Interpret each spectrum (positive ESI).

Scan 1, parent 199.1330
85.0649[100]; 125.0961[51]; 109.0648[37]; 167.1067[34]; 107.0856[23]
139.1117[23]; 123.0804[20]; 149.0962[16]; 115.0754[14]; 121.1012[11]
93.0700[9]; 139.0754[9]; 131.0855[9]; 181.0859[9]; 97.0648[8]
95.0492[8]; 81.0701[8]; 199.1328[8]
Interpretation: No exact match. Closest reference: Methyl jasmonate, CCC=CCC1C(=O)CCC1CC(=O)OC ([M+H]+ 225.1485), shifted by -26.0157 (-C2H2). Likely C11H18O3, observed as [M+H]+. The formula is firmer than the structure. Retention 258 s.
Peak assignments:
  m/z 199.1328 C11H19O3+ (precursor)
  m/z 167.1067 C10H15O2+ loss of CH4O
  m/z 139.1117 C9H15O+ loss of C2H4O2
  m/z 139.0754 C8H11O2+ loss of C3H8O
  m/z 131.0855 C10H11+ loss of CH8O3
  m/z 125.0961 C8H13O+ loss of C3H6O2
  m/z 109.0648 C7H9O+ loss of C4H10O2
  m/z 107.0856 C8H11+ loss of C3H8O3
  m/z 97.0648 C6H9O+
  m/z 95.0492 C6H7O+
  m/z 93.0700 C7H9+
  m/z 85.0649 C5H9O+
  m/z 81.0701 C6H9+

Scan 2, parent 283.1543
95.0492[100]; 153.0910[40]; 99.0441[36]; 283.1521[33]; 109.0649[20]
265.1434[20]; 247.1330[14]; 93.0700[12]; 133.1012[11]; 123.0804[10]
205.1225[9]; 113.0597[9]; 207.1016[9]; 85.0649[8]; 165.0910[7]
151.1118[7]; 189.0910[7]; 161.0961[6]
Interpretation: Ion C15H23O5+, likely [M+H]+ of C15H22O5; structure open. Estimated probability 0.76. Retention 258 s.
Candidates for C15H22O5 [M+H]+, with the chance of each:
  29% artemisinin, CC1CCC2C(C)C(=O)OC3OC4(C)CCC1C32OO4
  7% CCC1C(=O)OC2OC3(C)CCC4CCCC1C42OO3
  6% CC1COC2OC3(C)CCC4C(C)C(=O)CC1C24OO3
  6% CC1CCC2CC(=O)OC3(C)OC4(C)CCC1C23OO4
  5% CC12CC3OC4CCC(=O)OC4CC3OC1CCCO2
  47% not listed
Peak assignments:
  m/z 283.1521 C15H23O5+ (precursor)
  m/z 265.1434 C15H21O4+ loss of H2O
  m/z 247.1330 C15H19O3+ loss of 2 H2O
  m/z 207.1016 C12H15O3+ loss of C3H8O2
  m/z 205.1225 C13H17O2+ loss of C2H6O3
  m/z 189.0910 C12H13O2+ loss of C3H10O3
  m/z 165.0910 C10H13O2+
  m/z 161.0961 C11H13O+
  m/z 153.0910 C9H13O2+
  m/z 151.1118 C10H15O+
  m/z 113.0597 C6H9O2+
  m/z 109.0649 C7H9O+
  m/z 99.0441 C5H7O2+
  m/z 95.0492 C6H7O+
  m/z 93.0700 C7H9+
  m/z 85.0649 C5H9O+

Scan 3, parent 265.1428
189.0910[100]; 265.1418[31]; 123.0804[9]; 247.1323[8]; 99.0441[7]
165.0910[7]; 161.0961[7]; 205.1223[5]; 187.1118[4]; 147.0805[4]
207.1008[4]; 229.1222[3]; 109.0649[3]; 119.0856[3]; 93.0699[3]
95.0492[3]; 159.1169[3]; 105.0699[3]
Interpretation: Composition C15H21O4+; not identified further. Estimated probability 1.00. Co-elutes with scan 2, which gives this ion as a fragment: possibly formed in the source. Retention 259 s.
Peak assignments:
  m/z 265.1418 C15H21O4+ (precursor)
  m/z 247.1323 C15H19O3+ loss of H2O
  m/z 205.1223 C13H17O2+ loss of C2H4O2
  m/z 189.0910 C12H13O2+ loss of C3H8O2
  m/z 187.1118 C13H15O+ loss of C2H6O3
  m/z 165.0910 C10H13O2+
  m/z 161.0961 C11H13O+
  m/z 147.0805 C10H11O+
  m/z 99.0441 C5H7O2+

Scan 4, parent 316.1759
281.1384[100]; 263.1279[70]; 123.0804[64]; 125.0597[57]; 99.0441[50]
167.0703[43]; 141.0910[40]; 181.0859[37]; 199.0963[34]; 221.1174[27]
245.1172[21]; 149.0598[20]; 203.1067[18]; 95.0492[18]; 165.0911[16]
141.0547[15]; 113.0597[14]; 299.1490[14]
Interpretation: Composition C15H26NO6+; not identified further. Estimated probability 1.00. Retention 259 s.
Peak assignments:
  m/z 299.1490 C15H23O6+ loss of NH3
  m/z 281.1384 C15H21O5+ loss of H2O + NH3
  m/z 263.1279 C15H19O4+ loss of 2 H2O + NH3
  m/z 245.1172 C15H17O3+ loss of H9NO3
  m/z 221.1174 C13H17O3+ loss of C2H9NO3
  m/z 203.1067 C13H15O2+
  m/z 199.0963 C10H15O4+
  m/z 181.0859 C10H13O3+
  m/z 167.0703 C9H11O3+
  m/z 165.0911 C10H13O2+
  m/z 149.0598 C9H9O2+
  m/z 141.0910 C8H13O2+
  m/z 141.0547 C7H9O3+
  m/z 125.0597 C7H9O2+
  m/z 113.0597 C6H9O2+
  m/z 99.0441 C5H7O2+
  m/z 95.0492 C6H7O+

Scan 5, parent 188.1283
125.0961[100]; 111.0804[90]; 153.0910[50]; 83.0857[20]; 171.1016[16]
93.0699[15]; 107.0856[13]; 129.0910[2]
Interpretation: Composition C9H18NO3+; not identified further. Likely class: Lactones. Estimated probability 1.00. Retention 261 s.
Peak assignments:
  m/z 171.1016 C9H15O3+ loss of NH3
  m/z 153.0910 C9H13O2+ loss of H2O + NH3
  m/z 125.0961 C8H13O+ loss of CH5NO2
  m/z 111.0804 C7H11O+ loss of C2H7NO2
  m/z 107.0856 C8H11+ loss of CH7NO3
  m/z 93.0699 C7H9+ loss of C2H9NO3
  m/z 83.0857 C6H11+

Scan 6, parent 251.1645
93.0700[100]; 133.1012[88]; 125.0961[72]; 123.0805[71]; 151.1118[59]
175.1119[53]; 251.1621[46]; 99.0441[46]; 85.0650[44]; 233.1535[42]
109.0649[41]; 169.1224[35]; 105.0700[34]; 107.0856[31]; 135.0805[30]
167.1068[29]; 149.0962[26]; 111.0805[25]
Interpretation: Composition C15H23O3+; not identified further. Estimated probability 1.00. Retention 261 s.
Peak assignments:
  m/z 251.1621 C15H23O3+ (precursor)
  m/z 233.1535 C15H21O2+ loss of H2O
  m/z 175.1119 C12H15O+ loss of C3H8O2
  m/z 169.1224 C10H17O2+ loss of C5H6O
  m/z 167.1068 C10H15O2+ loss of C5H8O
  m/z 151.1118 C10H15O+
  m/z 125.0961 C8H13O+
  m/z 111.0805 C7H11O+
  m/z 109.0649 C7H9O+
  m/z 107.0856 C8H11+
  m/z 105.0700 C8H9+
  m/z 99.0441 C5H7O2+
  m/z 93.0700 C7H9+
  m/z 85.0650 C5H9O+

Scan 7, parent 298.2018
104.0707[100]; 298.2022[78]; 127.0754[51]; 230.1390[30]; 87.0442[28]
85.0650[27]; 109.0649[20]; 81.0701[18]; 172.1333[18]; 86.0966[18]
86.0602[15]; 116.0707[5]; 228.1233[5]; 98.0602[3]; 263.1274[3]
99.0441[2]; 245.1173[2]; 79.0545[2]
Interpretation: Composition C16H28NO4+; not identified further. Estimated probability 0.99. Retention 263 s.
Peak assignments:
  m/z 298.2022 C16H28NO4+ (precursor)
  m/z 230.1390 C11H20NO4+ loss of C5H8
  m/z 228.1233 C11H18NO4+ loss of C5H10
  m/z 172.1333 C9H18NO2+
  m/z 127.0754 C7H11O2+
  m/z 116.0707 C5H10NO2+
  m/z 109.0649 C7H9O+
  m/z 104.0707 C4H10NO2+
  m/z 87.0442 C4H7O2+
  m/z 86.0966 C5H12N+
  m/z 86.0602 C4H8NO+
  m/z 85.0650 C5H9O+
  m/z 81.0701 C6H9+

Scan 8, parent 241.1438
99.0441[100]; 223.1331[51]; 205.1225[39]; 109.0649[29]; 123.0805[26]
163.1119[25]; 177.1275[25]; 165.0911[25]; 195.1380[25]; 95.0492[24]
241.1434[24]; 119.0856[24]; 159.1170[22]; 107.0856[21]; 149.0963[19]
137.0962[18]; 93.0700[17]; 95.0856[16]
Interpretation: Composition C13H21O4+; not identified further. Estimated probability 0.99. Retention 266 s.
Candidates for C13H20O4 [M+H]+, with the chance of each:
  10% tridecane-2,5,8,11-tetrone, CCC(=O)CCC(=O)CCC(=O)CCC(C)=O
  6% tridecane-2,5,8,12-tetrone, CC(=O)CCCC(=O)CCC(=O)CCC(C)=O
  6% tridecane-2,5,9,12-tetrone, CC(=O)CCC(=O)CCCC(=O)CCC(C)=O
  78% not listed
Peak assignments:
  m/z 241.1434 C13H21O4+ (precursor)
  m/z 223.1331 C13H19O3+ loss of H2O
  m/z 205.1225 C13H17O2+ loss of 2 H2O
  m/z 195.1380 C12H19O2+ loss of CH2O2
  m/z 177.1275 C12H17O+ loss of CH2O2 + H2O
  m/z 165.0911 C10H13O2+ loss of C3H8O2
  m/z 163.1119 C11H15O+ loss of C2H6O3
  m/z 159.1170 C12H15+ loss of CH6O4
  m/z 137.0962 C9H13O+
  m/z 119.0856 C9H11+
  m/z 109.0649 C7H9O+
  m/z 107.0856 C8H11+
  m/z 99.0441 C5H7O2+
  m/z 95.0856 C7H11+
  m/z 95.0492 C6H7O+
  m/z 93.0700 C7H9+

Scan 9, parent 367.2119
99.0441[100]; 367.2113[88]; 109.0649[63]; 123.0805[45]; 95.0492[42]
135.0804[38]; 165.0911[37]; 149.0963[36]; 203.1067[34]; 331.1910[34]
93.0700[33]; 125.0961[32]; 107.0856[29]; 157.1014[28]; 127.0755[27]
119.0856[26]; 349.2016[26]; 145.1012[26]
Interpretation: Composition C20H31O6+; not identified further. Estimated probability 0.98. Retention 267 s.
Peak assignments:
  m/z 367.2113 C20H31O6+ (precursor)
  m/z 349.2016 C20H29O5+ loss of H2O
  m/z 331.1910 C20H27O4+ loss of 2 H2O
  m/z 203.1067 C13H15O2+
  m/z 165.0911 C10H13O2+
  m/z 157.1014 C12H13+
  m/z 145.1012 C11H13+
  m/z 127.0755 C7H11O2+
  m/z 125.0961 C8H13O+
  m/z 119.0856 C9H11+
  m/z 109.0649 C7H9O+
  m/z 107.0856 C8H11+
  m/z 99.0441 C5H7O2+
  m/z 95.0492 C6H7O+
  m/z 93.0700 C7H9+

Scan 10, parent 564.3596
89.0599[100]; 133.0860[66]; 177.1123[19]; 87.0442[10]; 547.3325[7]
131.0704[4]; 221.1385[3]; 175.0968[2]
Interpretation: dodecaethylene glycol, C24H50O13, [M+NH4]+, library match (level 2). SMILES OCCOCCOCCOCCOCCOCCOCCOCCOCCOCCOCCOCCO. Class: Organooxygen compounds. Retention 267 s.
Peak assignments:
  m/z 547.3325 C24H51O13+ loss of NH3
  m/z 221.1385 C10H21O5+ (piece *CCOCCOCCOCCOCCO)
  m/z 177.1123 C8H17O4+ (piece *CCOCCOCCOCCO)
  m/z 175.0968 C8H15O4+
  m/z 131.0704 C6H11O3+
  m/z 89.0599 C4H9O2+ (piece *CCOCCO)
  m/z 87.0442 C4H7O2+

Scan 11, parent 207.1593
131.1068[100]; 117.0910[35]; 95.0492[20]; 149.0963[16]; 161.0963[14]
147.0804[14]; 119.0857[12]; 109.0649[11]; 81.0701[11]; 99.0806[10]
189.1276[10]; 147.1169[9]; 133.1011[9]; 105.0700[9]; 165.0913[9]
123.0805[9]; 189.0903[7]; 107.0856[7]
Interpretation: Ion C10H23O4+, likely [M+H]+ of C10H22O4; structure open. Likely class: Organooxygen compounds. Estimated probability 0.97. Retention 272 s.
Peak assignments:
  m/z 131.1068 C7H15O2+ loss of C3H8O2
  m/z 119.0857 C9H11+ loss of CH12O4
  m/z 117.0910 C6H13O2+ loss of C4H10O2
  m/z 109.0649 C7H9O+ loss of C3H14O3
  m/z 107.0856 C8H11+
  m/z 105.0700 C8H9+
  m/z 99.0806 C6H11O+
  m/z 95.0492 C6H7O+
  m/z 81.0701 C6H9+

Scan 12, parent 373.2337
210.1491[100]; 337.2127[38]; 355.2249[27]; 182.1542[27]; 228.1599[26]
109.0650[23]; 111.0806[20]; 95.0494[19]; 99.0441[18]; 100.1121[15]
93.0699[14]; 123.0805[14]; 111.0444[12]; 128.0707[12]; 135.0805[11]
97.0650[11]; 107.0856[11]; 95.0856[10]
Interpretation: Tentative composition C18H33N2O6+. Estimated probability 0.80. Retention 273 s.
Candidates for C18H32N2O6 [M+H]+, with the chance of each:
  10% CC1(C)OC(=O)N(CCCCCCN2C(=O)OC(C)(C)C2(C)O)C1(C)O
  90% not listed
Peak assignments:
  m/z 337.2127 C18H29N2O4+ loss of 2 H2O
  m/z 228.1599 C12H22NO3+
  m/z 210.1491 C12H20NO2+
  m/z 182.1542 C11H20NO+
  m/z 128.0707 C6H10NO2+
  m/z 111.0806 C7H11O+
  m/z 111.0444 C6H7O2+
  m/z 109.0650 C7H9O+
  m/z 107.0856 C8H11+
  m/z 100.1121 C6H14N+
  m/z 99.0441 C5H7O2+
  m/z 97.0650 C6H9O+
  m/z 95.0856 C7H11+
  m/z 95.0494 C6H7O+
  m/z 93.0699 C7H9+

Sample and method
Source given for the study: environmental samples
Acquired on: Q Exactive
Study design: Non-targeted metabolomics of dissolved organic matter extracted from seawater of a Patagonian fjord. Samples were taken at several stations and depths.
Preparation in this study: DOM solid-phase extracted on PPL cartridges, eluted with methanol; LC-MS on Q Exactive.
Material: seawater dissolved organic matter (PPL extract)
Setting: water depth 2 m
Extract: PPL solid-phase extraction, methanol
Project: DOM - Patagonia Fjord
